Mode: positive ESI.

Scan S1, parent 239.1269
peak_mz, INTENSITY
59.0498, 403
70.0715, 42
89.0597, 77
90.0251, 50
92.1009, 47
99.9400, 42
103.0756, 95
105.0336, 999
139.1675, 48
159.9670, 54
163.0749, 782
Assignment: C13H19O4+; most likely C13H18O4 as [M+H]+. No structure assigned. RT = 10.9 min.
Peak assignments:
  59.0498 = C3H7O+
  89.0597 = C4H9O2+
  103.0756 = C5H11O2+
  105.0336 = C7H5O+
  163.0749 = C10H11O2+ (loss of C3H8O2)
Chance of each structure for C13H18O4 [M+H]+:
  2-[2-(2-methoxyethoxy)ethoxy]-1-phenylethanone, COCCOCCOCC(=O)c1ccccc1 (14%)
  1-(2-hydroxypropoxy)propan-2-yl benzoate, CC(O)COCC(C)OC(=O)c1ccccc1 (9%)
  other (77%)

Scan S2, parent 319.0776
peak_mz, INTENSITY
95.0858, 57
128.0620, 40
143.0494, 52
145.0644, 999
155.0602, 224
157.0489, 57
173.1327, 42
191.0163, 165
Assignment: C20H15O2S+; most likely C20H14O2S as [M+H]+. No structure assigned. RT = 10.6 min.
Peak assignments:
  143.0494 = C10H7O+
  145.0644 = C10H9O+
  191.0163 = C10H7O2S+
Chance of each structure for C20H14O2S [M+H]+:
  2-naphthalen-2-ylsulfonylnaphthalene, O=S(=O)(c1ccc2ccccc2c1)c1ccc2ccccc2c1 (18%)
  1-naphthalen-1-ylsulfonylnaphthalene, O=S(=O)(c1cccc2ccccc12)c1cccc2ccccc12 (15%)
  2-naphthalen-1-ylsulfonylnaphthalene, O=S(=O)(c1ccc2ccccc2c1)c1cccc2ccccc12 (10%)
  other (57%)

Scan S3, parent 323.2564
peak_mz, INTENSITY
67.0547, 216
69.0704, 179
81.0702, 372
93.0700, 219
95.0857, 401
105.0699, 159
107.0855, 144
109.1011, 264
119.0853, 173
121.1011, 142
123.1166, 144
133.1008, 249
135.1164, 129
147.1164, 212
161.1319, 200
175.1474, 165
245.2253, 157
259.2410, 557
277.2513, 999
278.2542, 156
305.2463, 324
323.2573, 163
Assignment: The ion is C20H35O3+. RT = 11.1 min.
Peak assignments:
  67.0547 = C5H7+
  69.0704 = C5H9+
  81.0702 = C6H9+
  93.0700 = C7H9+
  95.0857 = C7H11+
  105.0699 = C8H9+
  107.0855 = C8H11+
  109.1011 = C8H13+
  119.0853 = C9H11+
  121.1011 = C9H13+
  123.1166 = C9H15+
  133.1008 = C10H13+
  135.1164 = C10H15+
  147.1164 = C11H15+
  161.1319 = C12H17+
  175.1474 = C13H19+
  245.2253 = C18H29+ (loss of C2H6O3)
  259.2410 = C19H31+ (loss of CH2O2 + H2O)
  277.2513 = C19H33O+ (loss of CH2O2)
  305.2463 = C20H33O2+ (loss of H2O)
  323.2573 = precursor

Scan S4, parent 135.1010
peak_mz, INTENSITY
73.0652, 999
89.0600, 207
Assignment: The ion is C6H15O3+. RT = 11.0 min.
Peak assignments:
  73.0652 = C4H9O+ (loss of C2H6O2)
  89.0600 = C4H9O2+ (loss of C2H6O)

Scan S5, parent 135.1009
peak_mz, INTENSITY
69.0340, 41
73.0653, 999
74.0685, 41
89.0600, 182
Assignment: The ion is C6H15O3+. Likely class: Organooxygen compounds. RT = 10.9 min.
Peak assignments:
  69.0340 = C4H5O+ (loss of C2H10O2)
  73.0653 = C4H9O+ (loss of C2H6O2)
  89.0600 = C4H9O2+ (loss of C2H6O)

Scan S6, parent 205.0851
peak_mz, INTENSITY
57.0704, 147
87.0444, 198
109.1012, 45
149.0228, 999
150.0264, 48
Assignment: The ion is C12H13O3+. RT = 10.6 min.
Peak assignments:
  57.0704 = C4H9+
  87.0444 = C4H7O2+
  149.0228 = C8H5O3+ (loss of C4H8)

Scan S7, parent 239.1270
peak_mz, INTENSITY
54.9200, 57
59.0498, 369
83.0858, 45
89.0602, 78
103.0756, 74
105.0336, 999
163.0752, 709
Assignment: C13H19O4+; most likely C13H18O4 as [M+H]+. No structure assigned. RT = 10.7 min.
Peak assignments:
  59.0498 = C3H7O+
  83.0858 = C6H11+
  89.0602 = C4H9O2+
  103.0756 = C5H11O2+
  105.0336 = C7H5O+
  163.0752 = C10H11O2+ (loss of C3H8O2)
Chance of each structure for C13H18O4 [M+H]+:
  2-[2-(2-methoxyethoxy)ethoxy]-1-phenylethanone, COCCOCCOCC(=O)c1ccccc1 (14%)
  1-(2-hydroxypropoxy)propan-2-yl benzoate, CC(O)COCC(C)OC(=O)c1ccccc1 (9%)
  other (77%)

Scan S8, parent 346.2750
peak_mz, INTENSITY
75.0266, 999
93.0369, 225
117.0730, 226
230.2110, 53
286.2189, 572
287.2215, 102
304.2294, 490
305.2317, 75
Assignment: Unassigned. RT = 11.1 min

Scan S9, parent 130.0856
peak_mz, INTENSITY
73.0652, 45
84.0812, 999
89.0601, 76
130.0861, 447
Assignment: C6H12NO2+; most likely C6H11NO2 as [M+H]+. No structure assigned. RT = 11.3 min.
Peak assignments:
  73.0652 = C4H9O+ (loss of C2H3NO)
  84.0812 = C5H10N+ (loss of CH2O2)
  89.0601 = C4H9O2+ (loss of C2H3N)
  130.0861 = precursor

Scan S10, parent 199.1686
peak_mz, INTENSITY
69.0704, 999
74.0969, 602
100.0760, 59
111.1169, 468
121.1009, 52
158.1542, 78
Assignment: C12H23O2+; most likely C12H22O2 as [M+H]+. No structure assigned. RT = 10.6 min.
Peak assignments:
  69.0704 = C5H9+
  111.1169 = C8H15+ (loss of C4H8O2)
  121.1009 = C9H13+ (loss of C3H10O2)

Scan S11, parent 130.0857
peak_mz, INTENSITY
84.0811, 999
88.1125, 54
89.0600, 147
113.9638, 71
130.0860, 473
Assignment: C6H12NO2+; most likely C6H11NO2 as [M+H]+. No structure assigned. RT = 11.1 min.
Peak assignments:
  84.0811 = C5H10N+ (loss of CH2O2)
  89.0600 = C4H9O2+ (loss of C2H3N)
  130.0860 = precursor

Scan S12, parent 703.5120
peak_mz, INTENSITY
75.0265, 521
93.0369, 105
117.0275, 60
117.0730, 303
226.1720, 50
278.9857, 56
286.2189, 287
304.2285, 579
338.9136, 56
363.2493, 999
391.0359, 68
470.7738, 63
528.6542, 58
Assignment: Unknown. RT = 11.1 min

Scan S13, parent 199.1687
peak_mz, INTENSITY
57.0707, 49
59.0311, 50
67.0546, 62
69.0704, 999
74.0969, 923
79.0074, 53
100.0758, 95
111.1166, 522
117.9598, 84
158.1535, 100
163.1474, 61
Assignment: C12H23O2+; most likely C12H22O2 as [M+H]+. No structure assigned. RT = 10.9 min.
Peak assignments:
  57.0707 = C4H9+
  67.0546 = C5H7+
  69.0704 = C5H9+
  111.1166 = C8H15+ (loss of C4H8O2)
  163.1474 = C12H19+ (loss of 2 H2O)

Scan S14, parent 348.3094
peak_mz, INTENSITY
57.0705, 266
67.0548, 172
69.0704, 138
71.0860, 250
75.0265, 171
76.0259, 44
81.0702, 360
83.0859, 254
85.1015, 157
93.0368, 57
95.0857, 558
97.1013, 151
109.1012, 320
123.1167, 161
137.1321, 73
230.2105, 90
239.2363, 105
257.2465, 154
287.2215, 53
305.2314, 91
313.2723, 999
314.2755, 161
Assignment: C19H38O4, [M+NH4]+: MG 16:0 or an isomer (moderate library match). RT = 11.4 min.
Peak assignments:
  71.0860 = C5H11+
  81.0702 = C6H9+
  83.0859 = C6H11+
  85.1015 = C6H13+
  95.0857 = C7H11+
  97.1013 = C7H13+
  109.1012 = C8H13+
  123.1167 = C9H15+
  137.1321 = C10H17+
  239.2363 = C16H31O+
  257.2465 = C16H33O2+ (loss of C3H9NO2)
  313.2723 = C19H37O3+ (loss of H2O + NH3)

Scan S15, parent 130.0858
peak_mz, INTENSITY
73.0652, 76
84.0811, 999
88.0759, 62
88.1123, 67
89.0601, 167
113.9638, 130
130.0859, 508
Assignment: C6H12NO2+; most likely C6H11NO2 as [M+H]+. No structure assigned. Likely class: Carboxylic acids and derivatives. RT = 10.6 min.
Peak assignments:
  73.0652 = C4H9O+ (loss of C2H3NO)
  84.0811 = C5H10N+ (loss of CH2O2)
  88.0759 = C4H10NO+ (loss of C2H2O)
  89.0601 = C4H9O2+ (loss of C2H3N)
  130.0859 = precursor
Chance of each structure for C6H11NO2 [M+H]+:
  Pipecolic acid, O=C(O)C1CCCCN1 (19%)
  cycloleucine, NC1(C(=O)O)CCCC1 (7%)
  N-Methyl-L-proline, CN1CCCC1C(=O)O (4%)
  2-iminohexanoic acid, CCCCC(=N)C(=O)O (4%)
  other (66%)

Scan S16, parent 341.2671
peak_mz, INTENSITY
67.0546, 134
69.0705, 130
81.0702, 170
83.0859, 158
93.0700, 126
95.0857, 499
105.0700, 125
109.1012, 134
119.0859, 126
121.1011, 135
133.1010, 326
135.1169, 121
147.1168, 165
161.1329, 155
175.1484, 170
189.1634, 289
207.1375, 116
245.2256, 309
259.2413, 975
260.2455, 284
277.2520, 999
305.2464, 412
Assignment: C20H37O4+; most likely C20H36O4 as [M+H]+. No structure assigned. RT = 11.0 min.
Peak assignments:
  67.0546 = C5H7+
  69.0705 = C5H9+
  81.0702 = C6H9+
  83.0859 = C6H11+
  93.0700 = C7H9+
  95.0857 = C7H11+
  105.0700 = C8H9+
  109.1012 = C8H13+
  119.0859 = C9H11+
  121.1011 = C9H13+
  133.1010 = C10H13+
  135.1169 = C10H15+
  147.1168 = C11H15+
  161.1329 = C12H17+
  175.1484 = C13H19+
  245.2256 = C18H29+ (loss of C2H8O4)
  259.2413 = C19H31+ (loss of CH6O4)
  277.2520 = C19H33O+ (loss of CH2O2 + H2O)
  305.2464 = C20H33O2+ (loss of 2 H2O)

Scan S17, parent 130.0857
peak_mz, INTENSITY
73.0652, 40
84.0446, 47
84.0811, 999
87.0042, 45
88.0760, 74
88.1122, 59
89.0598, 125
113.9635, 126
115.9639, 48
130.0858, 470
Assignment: C6H12NO2+; most likely C6H11NO2 as [M+H]+. No structure assigned. Likely class: Carboxylic acids and derivatives. RT = 10.8 min.
Peak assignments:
  73.0652 = C4H9O+ (loss of C2H3NO)
  84.0446 = C4H6NO+ (loss of C2H6O)
  84.0811 = C5H10N+ (loss of CH2O2)
  88.0760 = C4H10NO+ (loss of C2H2O)
  89.0598 = C4H9O2+ (loss of C2H3N)
  130.0858 = precursor
Chance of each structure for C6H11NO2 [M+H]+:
  Pipecolic acid, O=C(O)C1CCCCN1 (19%)
  cycloleucine, NC1(C(=O)O)CCCC1 (7%)
  N-Methyl-L-proline, CN1CCCC1C(=O)O (4%)
  2-iminohexanoic acid, CCCCC(=N)C(=O)O (4%)
  other (66%)

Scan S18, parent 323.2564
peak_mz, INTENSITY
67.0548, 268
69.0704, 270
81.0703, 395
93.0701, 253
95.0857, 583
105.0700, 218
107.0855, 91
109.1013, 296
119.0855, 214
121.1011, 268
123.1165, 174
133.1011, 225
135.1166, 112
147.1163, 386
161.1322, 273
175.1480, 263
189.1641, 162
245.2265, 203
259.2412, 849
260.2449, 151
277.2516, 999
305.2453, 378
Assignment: The ion is C20H35O3+. RT = 11.0 min.
Peak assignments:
  67.0548 = C5H7+
  69.0704 = C5H9+
  81.0703 = C6H9+
  93.0701 = C7H9+
  95.0857 = C7H11+
  105.0700 = C8H9+
  107.0855 = C8H11+
  109.1013 = C8H13+
  119.0855 = C9H11+
  121.1011 = C9H13+
  123.1165 = C9H15+
  133.1011 = C10H13+
  135.1166 = C10H15+
  147.1163 = C11H15+
  161.1322 = C12H17+
  175.1480 = C13H19+
  189.1641 = C14H21+
  245.2265 = C18H29+ (loss of C2H6O3)
  259.2412 = C19H31+ (loss of CH2O2 + H2O)
  277.2516 = C19H33O+ (loss of CH2O2)
  305.2453 = C20H33O2+ (loss of H2O)

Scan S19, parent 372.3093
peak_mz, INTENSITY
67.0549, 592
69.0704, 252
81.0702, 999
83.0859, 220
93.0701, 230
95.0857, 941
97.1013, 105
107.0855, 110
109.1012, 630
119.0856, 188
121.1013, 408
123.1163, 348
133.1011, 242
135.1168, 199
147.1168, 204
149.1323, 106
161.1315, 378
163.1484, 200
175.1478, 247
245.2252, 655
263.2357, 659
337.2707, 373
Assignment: [M+NH4]+ of C21H38O4. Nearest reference: MG 18:2; the fit is partial. Compound class: monoacylglycerol. RT = 10.9 min.
Peak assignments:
  81.0702 = C6H9+
  83.0859 = C6H11+
  93.0701 = C7H9+
  95.0857 = C7H11+
  97.1013 = C7H13+
  107.0855 = C8H11+
  109.1012 = C8H13+
  119.0856 = C9H11+
  121.1013 = C9H13+
  123.1163 = C9H15+
  133.1011 = C10H13+
  135.1168 = C10H15+
  147.1168 = C11H15+
  149.1323 = C11H17+
  161.1315 = C12H17+
  163.1484 = C12H19+
  175.1478 = C13H19+
  245.2252 = C18H29+
  263.2357 = C18H31O+

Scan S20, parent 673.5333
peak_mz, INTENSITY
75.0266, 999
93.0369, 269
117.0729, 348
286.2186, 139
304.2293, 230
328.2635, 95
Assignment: No confident match or formula. RT = 10.7 min

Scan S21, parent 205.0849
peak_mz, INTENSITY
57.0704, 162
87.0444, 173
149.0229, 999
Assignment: The ion is C12H13O3+. RT = 11.1 min.
Peak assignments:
  57.0704 = C4H9+
  87.0444 = C4H7O2+
  149.0229 = C8H5O3+ (loss of C4H8)

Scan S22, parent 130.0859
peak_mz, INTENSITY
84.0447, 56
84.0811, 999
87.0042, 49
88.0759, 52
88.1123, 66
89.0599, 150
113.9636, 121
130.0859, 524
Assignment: C6H12NO2+; most likely C6H11NO2 as [M+H]+. No structure assigned. RT = 10.9 min.
Peak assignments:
  84.0447 = C4H6NO+ (loss of C2H6O)
  84.0811 = C5H10N+ (loss of CH2O2)
  88.0759 = C4H10NO+ (loss of C2H2O)
  89.0599 = C4H9O2+ (loss of C2H3N)
  130.0859 = precursor

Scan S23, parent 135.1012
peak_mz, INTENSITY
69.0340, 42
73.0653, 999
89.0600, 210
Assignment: The ion is C6H15O3+. RT = 10.7 min.
Peak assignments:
  69.0340 = C4H5O+ (loss of C2H10O2)
  73.0653 = C4H9O+ (loss of C2H6O2)
  89.0600 = C4H9O2+ (loss of C2H6O)

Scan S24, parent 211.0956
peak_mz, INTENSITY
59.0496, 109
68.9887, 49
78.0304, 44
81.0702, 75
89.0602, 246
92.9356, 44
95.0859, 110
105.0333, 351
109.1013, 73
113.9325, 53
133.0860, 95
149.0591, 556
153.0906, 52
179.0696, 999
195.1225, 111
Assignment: C11H15O4+; most likely C11H14O4 as [M+H]+. No structure assigned. Likely class: Benzene and substituted derivatives. RT = 10.5 min.
Peak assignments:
  59.0496 = C3H7O+
  81.0702 = C6H9+
  89.0602 = C4H9O2+
  95.0859 = C7H11+
  105.0333 = C7H5O+
  109.1013 = C8H13+
  149.0591 = C9H9O2+ (loss of C2H6O2)
  153.0906 = C9H13O2+ (loss of C2H2O2)
  179.0696 = C10H11O3+ (loss of CH4O)

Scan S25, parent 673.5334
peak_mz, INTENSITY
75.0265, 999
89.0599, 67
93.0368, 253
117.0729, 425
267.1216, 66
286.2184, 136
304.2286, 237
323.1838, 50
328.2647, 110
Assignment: Unknown. RT = 10.9 min

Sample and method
Organisms in the study include: Bacteria, Fungi
Acquired on: Q Exactive Plus
Preparation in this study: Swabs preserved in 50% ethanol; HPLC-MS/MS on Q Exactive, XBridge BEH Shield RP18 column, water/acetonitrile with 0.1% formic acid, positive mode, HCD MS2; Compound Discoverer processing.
Material: building material coupon swab
Setting: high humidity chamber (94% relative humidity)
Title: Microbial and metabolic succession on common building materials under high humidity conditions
